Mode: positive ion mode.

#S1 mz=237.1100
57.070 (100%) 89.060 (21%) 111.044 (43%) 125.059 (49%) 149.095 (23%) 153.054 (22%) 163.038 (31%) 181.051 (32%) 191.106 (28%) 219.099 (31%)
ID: Composition C13H17O4+; not identified further. (p = 0.98). RT = 11.2 min.
Peak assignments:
- 57.070 C4H9+
- 89.060 C4H9O2+
- 111.044 C6H7O2+
- 125.059 C7H9O2+
- 153.054 C8H9O3+ (loss of C5H8O)
- 163.038 C9H7O3+ (loss of C4H10O)
- 191.106 C12H15O2+ (loss of CH2O2)
Chance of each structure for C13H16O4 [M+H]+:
- COc1cc2c(cc1OC)C(=O)CC(C)(C)O2, p=14%
- not listed, p=86%

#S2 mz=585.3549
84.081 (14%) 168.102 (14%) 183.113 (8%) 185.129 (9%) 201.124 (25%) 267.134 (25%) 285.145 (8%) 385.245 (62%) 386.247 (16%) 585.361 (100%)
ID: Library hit: dehydroxynocardamine; C27H48N6O8; [M+H]+; O=C1CCC(=O)NCCCCCN(O)C(=O)CCC(=O)NCCCCCN(O)C(=O)CCC(=O)NCCCCCN1. RT = 11.4 min.
Peak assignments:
- 84.081 C5H10N+
- 168.102 C9H14NO2+
- 183.113 C9H15N2O2+
- 185.129 C9H17N2O2+
- 201.124 C9H17N2O3+
- 267.134 C13H19N2O4+
- 385.245 C18H33N4O5+
- 585.361 C27H49N6O8+ (precursor)

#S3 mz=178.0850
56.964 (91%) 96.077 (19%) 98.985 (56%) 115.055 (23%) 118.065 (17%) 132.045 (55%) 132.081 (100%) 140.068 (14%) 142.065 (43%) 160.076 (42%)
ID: Likely formula C10H11NO2 ([M+H]+, ion C10H12NO2+). (p = 0.92). RT = 11.6 min.
Peak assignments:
- 115.055 C9H7+ (loss of CH5NO2)
- 118.065 C8H8N+ (loss of C2H4O2)
- 132.045 C8H6NO+ (loss of C2H6O)
- 132.081 C9H10N+ (loss of CH2O2)
- 142.065 C10H8N+ (loss of 2 H2O)
- 160.076 C10H10NO+ (loss of H2O)

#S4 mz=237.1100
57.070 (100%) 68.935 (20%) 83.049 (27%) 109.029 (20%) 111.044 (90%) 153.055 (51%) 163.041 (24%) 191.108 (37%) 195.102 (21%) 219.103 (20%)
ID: Composition C13H17O4+; not identified further. (p = 0.99). RT = 12.4 min.
Peak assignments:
- 57.070 C4H9+
- 83.049 C5H7O+
- 109.029 C6H5O2+
- 111.044 C6H7O2+
- 153.055 C8H9O3+ (loss of C5H8O)
- 195.102 C11H15O3+ (loss of C2H2O)

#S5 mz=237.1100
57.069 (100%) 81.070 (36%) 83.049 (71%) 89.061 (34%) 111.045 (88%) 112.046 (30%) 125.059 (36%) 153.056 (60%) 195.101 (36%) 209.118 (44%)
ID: Composition C13H17O4+; not identified further. (p = 0.98). RT = 12.4 min.
Peak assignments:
- 57.069 C4H9+
- 81.070 C6H9+
- 83.049 C5H7O+
- 89.061 C4H9O2+
- 111.045 C6H7O2+
- 125.059 C7H9O2+
- 153.056 C8H9O3+ (loss of C5H8O)
- 195.101 C11H15O3+ (loss of C2H2O)
- 209.118 C12H17O3+ (loss of CO)
Chance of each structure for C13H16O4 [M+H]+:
- COc1cc2c(cc1OC)C(=O)CC(C)(C)O2, p=14%
- not listed, p=86%

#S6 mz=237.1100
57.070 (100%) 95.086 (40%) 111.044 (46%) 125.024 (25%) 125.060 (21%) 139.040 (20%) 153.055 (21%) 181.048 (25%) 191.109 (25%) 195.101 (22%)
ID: Composition C13H17O4+; not identified further. (p = 0.99). RT = 12.8 min.
Peak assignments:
- 57.070 C4H9+
- 95.086 C7H11+
- 111.044 C6H7O2+
- 125.024 C6H5O3+
- 125.060 C7H9O2+
- 153.055 C8H9O3+ (loss of C5H8O)
- 195.101 C11H15O3+ (loss of C2H2O)
Chance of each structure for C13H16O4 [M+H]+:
- COc1cc2c(cc1OC)C(=O)CC(C)(C)O2, p=10%
- not listed, p=90%

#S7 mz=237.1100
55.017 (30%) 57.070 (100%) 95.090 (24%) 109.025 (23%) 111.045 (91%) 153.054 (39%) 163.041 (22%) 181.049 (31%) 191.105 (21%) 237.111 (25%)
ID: Composition C13H17O4+; not identified further. (p = 0.98). RT = 12.9 min.
Peak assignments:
- 55.017 C3H3O+
- 57.070 C4H9+
- 111.045 C6H7O2+
- 153.054 C8H9O3+ (loss of C5H8O)
- 181.049 C9H9O4+ (loss of C4H8)
- 237.111 C13H17O4+ (precursor)

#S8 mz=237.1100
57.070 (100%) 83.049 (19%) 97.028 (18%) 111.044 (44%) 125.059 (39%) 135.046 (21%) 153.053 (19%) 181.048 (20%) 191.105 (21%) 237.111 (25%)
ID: Composition C13H17O4+; not identified further. (p = 0.98). RT = 13.0 min.
Peak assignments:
- 57.070 C4H9+
- 83.049 C5H7O+
- 97.028 C5H5O2+
- 111.044 C6H7O2+
- 125.059 C7H9O2+
- 237.111 C13H17O4+ (precursor)
Chance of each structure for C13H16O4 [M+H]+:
- COc1cc2c(cc1OC)C(=O)CC(C)(C)O2, p=14%
- not listed, p=86%

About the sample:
Species: Streptomyces sp.
Study design: An endophytic Streptomyces strain from Citrus was cultured in two media and analysed by LC-MS for molecular networking. Culture broth (Meio) and mycelium (Micelio) extracts, some with XAD resin, were compared.
Sample metadata: strain: CBMAI 2043; extract: XAD resin adsorption; material: culture broth; medium: GYM
Study: Endophytic Streptomyces sp. CBMAI 2043
Repository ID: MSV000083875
